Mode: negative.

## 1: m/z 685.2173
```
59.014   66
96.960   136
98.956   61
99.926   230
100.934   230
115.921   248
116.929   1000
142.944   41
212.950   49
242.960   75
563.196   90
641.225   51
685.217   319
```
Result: Not annotated. Energy setting: 27.5.

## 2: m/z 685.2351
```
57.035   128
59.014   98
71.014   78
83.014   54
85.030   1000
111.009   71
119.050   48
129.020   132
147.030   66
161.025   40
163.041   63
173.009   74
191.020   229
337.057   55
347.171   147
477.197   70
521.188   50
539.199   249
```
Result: Likely formula C31H42O17 ([M-H]-, ion C31H41O17-). Energy setting: 27.5.
Assigned peaks: 57.035 C3H5O- | 59.014 C2H3O2- | 71.014 C3H3O2- | 83.014 C4H3O2- | 85.030 C4H5O2- | 111.009 C5H3O3- | 119.050 C8H7O- | 129.020 C5H5O4- | 147.030 C5H7O5- | 161.025 C9H5O3- | 163.041 C9H7O3- | 173.009 C6H5O6- | 191.020 C6H7O7- | 337.057 C15H13O9- | 347.171 C16H27O8- | 477.197 C21H33O12- | 521.188 C22H33O14- | 539.199 C22H35O15-

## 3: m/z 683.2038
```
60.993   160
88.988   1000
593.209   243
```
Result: Tentative composition C27H39O20-. Energy setting: 27.5.
Assigned peaks: 60.993 CHO3- | 88.988 C2HO4- | 593.209 C25H37O16- (loss of C2H2O4)

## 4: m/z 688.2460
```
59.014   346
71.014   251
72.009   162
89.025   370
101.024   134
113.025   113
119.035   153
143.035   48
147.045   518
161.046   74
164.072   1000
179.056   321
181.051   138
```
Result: Formula C30H43NO17 ([M-H]-), rings plus double bonds: 10. No structure assigned. Energy setting: 27.5.
Assigned peaks: 59.014 C2H3O2- | 71.014 C3H3O2- | 72.009 C2H2NO2- | 89.025 C3H5O3- | 101.024 C4H5O3- | 113.025 C5H5O3- | 119.035 C4H7O4- | 143.035 C6H7O4- | 147.045 C9H7O2- | 161.046 C6H9O5- | 164.072 C9H10NO2- | 179.056 C6H11O6- | 181.051 C9H9O4-

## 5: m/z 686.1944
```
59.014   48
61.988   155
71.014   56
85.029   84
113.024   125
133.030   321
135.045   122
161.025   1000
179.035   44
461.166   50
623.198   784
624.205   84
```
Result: Tentative composition C29H36NO18-. Energy setting: 27.5.
Assigned peaks: 59.014 C2H3O2- | 71.014 C3H3O2- | 85.029 C4H5O2- | 113.024 C5H5O3- | 133.030 C8H5O2- | 135.045 C8H7O2- | 161.025 C9H5O3- | 179.035 C9H7O4- | 461.166 C20H29O12-

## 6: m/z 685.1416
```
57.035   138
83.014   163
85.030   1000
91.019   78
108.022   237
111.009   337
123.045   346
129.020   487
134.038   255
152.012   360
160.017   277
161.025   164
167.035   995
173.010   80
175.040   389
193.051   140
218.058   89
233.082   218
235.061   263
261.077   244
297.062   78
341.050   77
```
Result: Tentative composition C32H29O17-. Energy setting: 27.5.
Assigned peaks: 57.035 C3H5O- | 83.014 C4H3O2- | 85.030 C4H5O2- | 108.022 C6H4O2-• | 111.009 C5H3O3- | 123.045 C7H7O2- | 129.020 C5H5O4- | 134.038 C8H6O2-• | 152.012 C7H4O4-• | 161.025 C9H5O3- | 167.035 C8H7O4- | 173.010 C6H5O6- | 175.040 C10H7O3- | 193.051 C10H9O4- | 233.082 C13H13O4- | 235.061 C12H11O5- | 261.077 C14H13O5- | 297.062 C13H13O8-

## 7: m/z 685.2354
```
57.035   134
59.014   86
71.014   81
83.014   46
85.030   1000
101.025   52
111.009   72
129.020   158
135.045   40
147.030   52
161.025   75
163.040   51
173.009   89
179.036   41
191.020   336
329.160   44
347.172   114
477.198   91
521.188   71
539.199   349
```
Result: Composition C31H41O17-; not identified further. Energy setting: 27.5.
Assigned peaks: 57.035 C3H5O- | 59.014 C2H3O2- | 71.014 C3H3O2- | 83.014 C4H3O2- | 85.030 C4H5O2- | 101.025 C4H5O3- | 111.009 C5H3O3- | 129.020 C5H5O4- | 135.045 C8H7O2- | 147.030 C5H7O5- | 161.025 C9H5O3- | 163.040 C9H7O3- | 173.009 C6H5O6- | 179.036 C9H7O4- | 191.020 C6H7O7- | 329.160 C16H25O7- | 347.172 C16H27O8- | 477.198 C21H33O12- | 521.188 C22H33O14- | 539.199 C22H35O15-

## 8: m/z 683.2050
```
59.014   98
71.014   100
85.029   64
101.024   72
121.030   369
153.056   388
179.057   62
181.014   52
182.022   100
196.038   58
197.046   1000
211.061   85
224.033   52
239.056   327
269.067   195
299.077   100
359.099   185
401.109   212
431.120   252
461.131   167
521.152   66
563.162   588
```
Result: Likely formula C27H40O20 ([M-H]-, ion C27H39O20-). Energy setting: 27.5.
Assigned peaks: 59.014 C2H3O2- | 71.014 C3H3O2- | 85.029 C4H5O2- | 101.024 C4H5O3- | 121.030 C7H5O2- | 153.056 C8H9O3- | 179.057 C6H11O6- | 181.014 C8H5O5- | 182.022 C8H6O5-• | 197.046 C9H9O5- | 211.061 C10H11O5- | 239.056 C11H11O6- | 269.067 C12H13O7- | 299.077 C13H15O8- | 359.099 C15H19O10- | 401.109 C17H21O11- | 431.120 C18H23O12- | 461.131 C19H25O13- | 521.152 C21H29O15- | 563.162 C23H31O16-

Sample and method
Source given for the study: Leonurus japonicus
MS platform: Q Exactive
Study: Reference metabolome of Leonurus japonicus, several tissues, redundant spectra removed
